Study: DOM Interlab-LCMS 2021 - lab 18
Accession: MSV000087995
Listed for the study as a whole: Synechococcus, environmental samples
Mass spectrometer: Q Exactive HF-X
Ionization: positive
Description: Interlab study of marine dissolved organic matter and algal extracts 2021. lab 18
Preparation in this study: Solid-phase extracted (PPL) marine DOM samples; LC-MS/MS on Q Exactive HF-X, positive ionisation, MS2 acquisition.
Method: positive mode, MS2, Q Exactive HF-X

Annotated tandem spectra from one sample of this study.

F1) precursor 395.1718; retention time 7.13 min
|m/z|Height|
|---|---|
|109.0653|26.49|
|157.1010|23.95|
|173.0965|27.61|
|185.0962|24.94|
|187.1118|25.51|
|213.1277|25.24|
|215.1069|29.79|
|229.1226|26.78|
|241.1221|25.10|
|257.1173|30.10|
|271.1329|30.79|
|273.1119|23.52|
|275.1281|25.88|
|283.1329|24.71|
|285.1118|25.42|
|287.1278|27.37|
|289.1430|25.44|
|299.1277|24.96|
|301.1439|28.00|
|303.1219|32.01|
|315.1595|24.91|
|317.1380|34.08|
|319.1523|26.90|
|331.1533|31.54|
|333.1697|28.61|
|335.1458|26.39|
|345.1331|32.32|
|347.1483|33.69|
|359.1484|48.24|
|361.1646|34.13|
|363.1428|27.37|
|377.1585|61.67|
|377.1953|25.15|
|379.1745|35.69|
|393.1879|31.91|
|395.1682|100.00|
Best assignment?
Composition C20H27O8+; not identified further. (p = 0.98).
Peak assignments: m/z 109.0653 C7H9O+; m/z 157.1010 C12H13+; m/z 173.0965 C12H13O+; m/z 185.0962 C13H13O+; m/z 187.1118 C13H15O+; m/z 213.1277 C15H17O+; m/z 215.1069 C14H15O2+; m/z 229.1226 C15H17O2+; m/z 241.1221 C16H17O2+; m/z 257.1173 C16H17O3+; m/z 271.1329 C17H19O3+; m/z 273.1119 C16H17O4+; m/z 275.1281 C16H19O4+; m/z 283.1329 C18H19O3+; m/z 285.1118 C17H17O4+; m/z 287.1278 C17H19O4+; m/z 289.1430 C17H21O4+; m/z 299.1277 C18H19O4+; m/z 301.1439 C18H21O4+; m/z 303.1219 C17H19O5+; m/z 315.1595 C19H23O4+; m/z 317.1380 C18H21O5+; m/z 331.1533 C19H23O5+; m/z 333.1697 C19H25O5+; m/z 345.1331 C19H21O6+; m/z 347.1483 C19H23O6+; m/z 359.1484 C20H23O6+; m/z 363.1428 C19H23O7+; m/z 377.1585 C20H25O7+; m/z 395.1682 precursor

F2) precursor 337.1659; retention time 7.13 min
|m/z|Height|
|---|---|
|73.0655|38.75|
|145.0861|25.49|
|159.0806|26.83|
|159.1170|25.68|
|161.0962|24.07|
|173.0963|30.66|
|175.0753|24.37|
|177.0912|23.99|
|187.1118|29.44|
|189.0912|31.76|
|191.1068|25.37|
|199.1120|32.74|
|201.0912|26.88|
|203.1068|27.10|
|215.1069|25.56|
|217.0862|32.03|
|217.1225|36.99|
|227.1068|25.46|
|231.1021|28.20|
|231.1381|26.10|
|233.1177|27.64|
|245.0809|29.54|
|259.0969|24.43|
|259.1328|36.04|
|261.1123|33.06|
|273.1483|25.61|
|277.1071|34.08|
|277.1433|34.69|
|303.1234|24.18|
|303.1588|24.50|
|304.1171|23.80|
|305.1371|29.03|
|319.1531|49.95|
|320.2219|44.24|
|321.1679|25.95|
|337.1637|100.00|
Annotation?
C18H25O6+; most likely C18H24O6 as [M+H]+. No structure assigned. (p = 0.93).
Structure candidates for C18H24O6 [M+H]+, most likely first: COC12C=C3C4OC4C(OC(C)=O)C(C)C3(C)CC13OC3(C)CO2 (0.06); 6-acetoxy-2-methoxy-4-oxopseudoguai-11(13)-en-12,8-olide, C=C1C(=O)OC2CC(C)C3C(OC)CC(=O)C3(C)C(OC(C)=O)C12 (0.04); other (0.90)
Peak assignments: m/z 73.0655 C4H9O+; m/z 145.0861 C7H13O3+; m/z 159.0806 C11H11O+; m/z 159.1170 C12H15+; m/z 161.0962 C11H13O+; m/z 173.0963 C12H13O+; m/z 175.0753 C11H11O2+; m/z 177.0912 C11H13O2+; m/z 187.1118 C13H15O+; m/z 189.0912 C12H13O2+; m/z 191.1068 C12H15O2+; m/z 199.1120 C14H15O+; m/z 201.0912 C13H13O2+; m/z 203.1068 C13H15O2+; m/z 215.1069 C14H15O2+; m/z 217.0862 C13H13O3+; m/z 217.1225 C14H17O2+; m/z 227.1068 C15H15O2+; m/z 231.1021 C14H15O3+; m/z 231.1381 C15H19O2+; m/z 233.1177 C14H17O3+; m/z 259.0969 C15H15O4+; m/z 259.1328 C16H19O3+; m/z 261.1123 C15H17O4+; m/z 273.1483 C17H21O3+; m/z 277.1071 C15H17O5+; m/z 277.1433 C16H21O4+; m/z 303.1234 C17H19O5+; m/z 319.1531 C18H23O5+; m/z 337.1637 precursor

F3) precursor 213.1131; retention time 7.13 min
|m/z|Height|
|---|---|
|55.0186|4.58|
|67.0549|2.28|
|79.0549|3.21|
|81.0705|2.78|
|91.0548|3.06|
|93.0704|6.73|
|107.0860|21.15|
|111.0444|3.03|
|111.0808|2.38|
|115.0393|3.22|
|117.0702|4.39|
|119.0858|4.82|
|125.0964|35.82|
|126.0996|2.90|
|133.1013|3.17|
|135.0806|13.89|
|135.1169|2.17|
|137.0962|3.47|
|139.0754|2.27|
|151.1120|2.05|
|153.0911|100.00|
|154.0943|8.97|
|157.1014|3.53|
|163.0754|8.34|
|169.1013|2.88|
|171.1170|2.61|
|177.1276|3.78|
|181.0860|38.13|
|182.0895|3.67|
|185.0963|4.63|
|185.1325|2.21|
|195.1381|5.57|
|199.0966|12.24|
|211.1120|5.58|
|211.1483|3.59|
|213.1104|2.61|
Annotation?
Composition C11H17O4+; not identified further. (p = 1.00).
Peak assignments: m/z 55.0186 C3H3O+; m/z 93.0704 C7H9+; m/z 107.0860 C8H11+; m/z 117.0702 C9H9+; m/z 119.0858 C9H11+; m/z 125.0964 C8H13O+; m/z 135.0806 C9H11O+; m/z 153.0911 C9H13O2+; m/z 163.0754 C10H11O2+; m/z 181.0860 C10H13O3+; m/z 199.0966 C10H15O4+; m/z 213.1104 precursor
